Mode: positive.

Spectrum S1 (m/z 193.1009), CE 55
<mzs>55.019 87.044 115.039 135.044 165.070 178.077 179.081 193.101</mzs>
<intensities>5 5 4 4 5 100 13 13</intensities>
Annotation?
Composition C15H13+; not identified further. Estimated probability 0.96. Observed at 547 s.
Possible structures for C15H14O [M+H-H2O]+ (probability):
  10-methyl-9,10-dihydroanthracen-9-ol, CC1c2ccccc2C(O)c2ccccc21, p=0.09
  p-Methoxystilbene, COc1ccc(C=Cc2ccccc2)cc1, p=0.07
  not listed, p=0.84
Peak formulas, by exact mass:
  165.070 C13H9+ (loss of C2H4)
  178.077 C14H10+•
  193.101 C15H13+ precursor

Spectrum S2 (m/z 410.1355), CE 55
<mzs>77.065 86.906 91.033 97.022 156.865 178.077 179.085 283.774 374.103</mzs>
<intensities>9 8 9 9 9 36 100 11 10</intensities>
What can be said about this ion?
Ion C24H21NNaO4+, likely [M+Na]+ of C24H21NO4; structure open. Another ion of the same compound would help confirm this. Estimated probability 0.93. Observed at 565 s.
Peak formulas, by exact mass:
  178.077 C14H10+•
  179.085 C14H11+

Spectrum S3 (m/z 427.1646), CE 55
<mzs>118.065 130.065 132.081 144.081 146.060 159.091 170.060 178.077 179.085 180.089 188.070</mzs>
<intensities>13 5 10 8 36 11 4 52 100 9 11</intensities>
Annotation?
O=C(NC(Cc1c[nH]c2ccccc12)C(=O)O)OCC1c2ccccc2-c2ccccc21; C26H22N2O4, [M+H]+. No standard was run. Estimated probability 0.90. Observed at 541 s.
Possible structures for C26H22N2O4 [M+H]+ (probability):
  O=C(NC(Cc1c[nH]c2ccccc12)C(=O)O)OCC1c2ccccc2-c2ccccc21, p=0.90
  not listed, p=0.10
Peak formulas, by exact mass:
  118.065 C8H8N+
  130.065 C9H8N+ indolylmethyl (quinolinium)
  132.081 C9H10N+
  144.081 C10H10N+
  146.060 C9H8NO+
  159.091 C10H11N2+ tryptophan immonium
  170.060 C11H8NO+
  178.077 C14H10+•
  179.085 C14H11+
  188.070 C11H10NO2+

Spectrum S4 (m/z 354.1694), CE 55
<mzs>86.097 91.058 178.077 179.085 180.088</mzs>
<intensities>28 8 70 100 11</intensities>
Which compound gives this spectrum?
Composition C21H24NO4+; not identified further. Estimated probability 1.00. Observed at 572 s.
Peak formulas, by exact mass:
  86.097 C5H12N+
  178.077 C14H10+•
  179.085 C14H11+

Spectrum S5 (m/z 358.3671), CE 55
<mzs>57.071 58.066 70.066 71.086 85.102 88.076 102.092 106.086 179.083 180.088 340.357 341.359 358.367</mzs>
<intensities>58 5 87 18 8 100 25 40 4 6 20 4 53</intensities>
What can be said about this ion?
Composition C22H48NO2+; not identified further. Estimated probability 1.00. Observed at 545 s.
Peak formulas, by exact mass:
  57.071 C4H9+
  71.086 C5H11+
  85.102 C6H13+
  340.357 C22H46NO+ (loss of H2O)
  358.367 C22H48NO2+ precursor

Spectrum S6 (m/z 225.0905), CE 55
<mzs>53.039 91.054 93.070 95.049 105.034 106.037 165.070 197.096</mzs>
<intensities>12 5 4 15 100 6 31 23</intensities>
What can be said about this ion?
Composition C15H13O2+; not identified further. Estimated probability 1.00. Observed at 558 s.
Possible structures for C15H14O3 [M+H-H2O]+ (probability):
  methyl 2-hydroxy-2,2-diphenylacetate, COC(=O)C(O)(c1ccccc1)c1ccccc1, p=0.12
  2-hydroxy-2-methoxy-1,2-diphenylethanone, COC(O)(C(=O)c1ccccc1)c1ccccc1 (in silico), p=0.06
  not listed, p=0.82
Peak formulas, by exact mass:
  53.039 C4H5+
  91.054 C7H7+
  93.070 C7H9+
  95.049 C6H7O+
  105.034 C7H5O+
  165.070 C13H9+ (loss of C2H4O2)
  197.096 C14H13O+ (loss of CO)

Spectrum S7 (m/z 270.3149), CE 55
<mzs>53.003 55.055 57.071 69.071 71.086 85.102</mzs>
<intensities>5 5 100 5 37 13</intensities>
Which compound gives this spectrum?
Composition C18H40N+; not identified further. Estimated probability 1.00. Observed at 562 s.
Peak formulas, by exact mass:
  55.055 C4H7+
  57.071 C4H9+
  69.071 C5H9+
  71.086 C5H11+
  85.102 C6H13+

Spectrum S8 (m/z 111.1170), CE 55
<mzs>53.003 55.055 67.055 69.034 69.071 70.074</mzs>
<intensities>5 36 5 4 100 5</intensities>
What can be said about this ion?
Composition C8H15+; not identified further. Estimated probability 1.00. Observed at 559 s.
Peak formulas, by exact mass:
  55.055 C4H7+ (loss of C4H8)
  67.055 C5H7+ (loss of C3H8)
  69.071 C5H9+ (loss of C3H6)

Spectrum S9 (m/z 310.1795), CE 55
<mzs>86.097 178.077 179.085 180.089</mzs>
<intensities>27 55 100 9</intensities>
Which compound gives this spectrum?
Composition C20H24NO2+; not identified further. Estimated probability 1.00. Observed at 567 s.
Peak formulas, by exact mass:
  86.097 C5H12N+
  178.077 C14H10+•
  179.085 C14H11+

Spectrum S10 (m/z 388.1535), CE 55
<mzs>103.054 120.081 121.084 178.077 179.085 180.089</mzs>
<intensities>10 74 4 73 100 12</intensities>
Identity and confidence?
Ion C24H22NO4+, likely [M+H]+ of C24H21NO4; structure open. Estimated probability 0.98. Observed at 561 s.
Possible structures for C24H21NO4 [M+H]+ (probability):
  Fmoc-phenylalanine, O=C(NC(Cc1ccccc1)C(=O)O)OCC1c2ccccc2-c2ccccc21, p=0.50
  CN(C(=O)OCC1c2ccccc2-c2ccccc21)C(C(=O)O)c1ccccc1, p=0.05
  O=C(NCC(C(=O)O)c1ccccc1)OCC1c2ccccc2-c2ccccc21, p=0.05
  not listed, p=0.40
Peak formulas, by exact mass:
  103.054 C8H7+
  120.081 C8H10N+
  178.077 C14H10+•
  179.085 C14H11+

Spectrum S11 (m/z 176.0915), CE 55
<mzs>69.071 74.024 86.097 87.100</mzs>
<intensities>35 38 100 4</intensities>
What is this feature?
Ion C7H14NO4+, likely [M+H]+ of C7H13NO4; structure open. Estimated probability 0.99. Observed at 564 s.
Possible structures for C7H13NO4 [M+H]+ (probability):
  2-(carboxyamino)-4-methylpentanoic acid, CC(C)CC(NC(=O)O)C(=O)O (in silico), p=0.15
  5,5-dihydroxy-4-(2-methylpropyl)-1,3-oxazolidin-2-one, CC(C)CC1NC(=O)OC1(O)O, p=0.03
  not listed, p=0.82
Peak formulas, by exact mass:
  69.071 C5H9+
  74.024 C2H4NO2+
  86.097 C5H12N+ (loss of C2H2O4)

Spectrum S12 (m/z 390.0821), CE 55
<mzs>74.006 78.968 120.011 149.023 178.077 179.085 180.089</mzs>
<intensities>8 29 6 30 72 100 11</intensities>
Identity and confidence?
Composition C19H20NO4S2+; not identified further. Estimated probability 0.99. Observed at 552 s.
Peak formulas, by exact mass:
  74.006 C2H4NS+
  78.968 CH3S2+
  120.011 C3H6NO2S+
  149.023 C8H5O3+
  178.077 C14H10+•
  179.085 C14H11+

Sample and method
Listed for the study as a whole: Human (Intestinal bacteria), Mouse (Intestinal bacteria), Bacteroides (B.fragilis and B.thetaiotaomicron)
MS platform: Thermo Q-Exactive HF
Preparation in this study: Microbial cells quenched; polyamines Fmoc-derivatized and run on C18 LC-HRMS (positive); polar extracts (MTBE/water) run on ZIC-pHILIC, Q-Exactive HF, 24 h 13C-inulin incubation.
Material: microbial cells
Method: Fmoc-derivatization-LC-HRMS
Time: 24 h
Treatment: 13C-labelled inulin tracer
Study: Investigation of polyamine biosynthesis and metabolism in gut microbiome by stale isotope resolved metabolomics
